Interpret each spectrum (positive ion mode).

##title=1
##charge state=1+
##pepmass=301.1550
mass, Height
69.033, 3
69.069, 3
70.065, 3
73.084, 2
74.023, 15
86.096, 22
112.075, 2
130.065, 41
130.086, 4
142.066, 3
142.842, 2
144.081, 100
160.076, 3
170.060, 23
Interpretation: The ion is C17H21N2O3+. RT 4.4 min.
Fragment ions: 170.060 = C11H8NO+; 144.081 = C10H10N+; 130.086 = C6H12NO2+; 130.065 = C9H8N+; 86.096 = C5H12N+; 74.023 = C2H4NO2+

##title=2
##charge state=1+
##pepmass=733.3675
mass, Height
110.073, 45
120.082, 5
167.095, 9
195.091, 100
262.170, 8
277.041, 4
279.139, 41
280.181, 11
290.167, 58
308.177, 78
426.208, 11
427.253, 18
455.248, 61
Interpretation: Unassigned. RT 4.4 min.

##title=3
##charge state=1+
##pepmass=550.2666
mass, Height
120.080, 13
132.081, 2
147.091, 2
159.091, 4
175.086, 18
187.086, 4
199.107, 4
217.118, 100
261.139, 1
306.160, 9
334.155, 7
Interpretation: Ion C29H36N5O6+, likely [M+H]+ of C29H35N5O6; structure open. RT 4.4 min.
Candidates for C29H35N5O6 [M+H]+, with the chance of each: CC(O)C(NC(=O)C1CCCN1C(=O)C(Cc1c[nH]c2ccccc12)NC(=O)C(N)Cc1ccccc1)C(=O)O (in silico) (0.21); something else (0.79)
Fragment ions: 334.155 = C20H20N3O2+; 306.160 = C19H20N3O+; 217.118 = C9H17N2O4+; 187.086 = C11H11N2O+; 175.086 = C10H11N2O+; 159.091 = C10H11N2+; 120.080 = C8H10N+

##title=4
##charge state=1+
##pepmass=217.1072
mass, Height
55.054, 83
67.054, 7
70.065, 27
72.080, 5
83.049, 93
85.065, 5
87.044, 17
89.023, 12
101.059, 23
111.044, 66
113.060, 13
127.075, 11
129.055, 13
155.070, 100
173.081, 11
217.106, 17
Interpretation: Formula only (level 4): C10H16O5, [M+H]+. RT 4.5 min.
Fragment ions: 217.106 = C10H17O5+ precursor; 173.081 = C8H13O4+; 155.070 = C8H11O3+; 129.055 = C6H9O3+; 127.075 = C7H11O2+; 113.060 = C6H9O2+; 111.044 = C6H7O2+; 101.059 = C5H9O2+; 89.023 = C3H5O3+; 87.044 = C4H7O2+; 85.065 = C5H9O+; 83.049 = C5H7O+; 67.054 = C5H7+; 55.054 = C4H7+

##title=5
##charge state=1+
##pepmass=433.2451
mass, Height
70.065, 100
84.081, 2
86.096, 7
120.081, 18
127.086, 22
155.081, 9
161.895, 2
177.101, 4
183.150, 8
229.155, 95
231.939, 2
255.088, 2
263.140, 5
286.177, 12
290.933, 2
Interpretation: Ion C22H33N4O5+, likely [M+H]+ of C22H32N4O5; structure open. RT 4.5 min.
Candidates for C22H32N4O5 [M+H]+, with the chance of each: CCC(C)C(NC(=O)C1CCCN1C(=O)C(Cc1ccccc1)NC(=O)CN)C(=O)O (in silico) (0.09); CC(C)CC(NC(=O)C1CCCN1C(=O)C(Cc1ccccc1)NC(=O)CN)C(=O)O (in silico) (0.04); something else (0.87)
Fragment ions: 229.155 = C11H21N2O3+; 183.150 = C10H19N2O+; 155.081 = C7H11N2O2+; 127.086 = C6H11N2O+; 120.081 = C8H10N+; 86.096 = C5H12N+; 70.065 = C4H8N+

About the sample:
Source: Amycolatopsis japonicum
Instrument: Orbitrap ID-X
Study design: Spatial metabolomics of Amycolatopsis japonicum on agar plates interacting with different soil bacterial strains. The design compares a strain with a deletion of the EDDS biosynthesis gene with a strain of Sp44 as interaction partners, sampled at several positions on the plate.
Preparation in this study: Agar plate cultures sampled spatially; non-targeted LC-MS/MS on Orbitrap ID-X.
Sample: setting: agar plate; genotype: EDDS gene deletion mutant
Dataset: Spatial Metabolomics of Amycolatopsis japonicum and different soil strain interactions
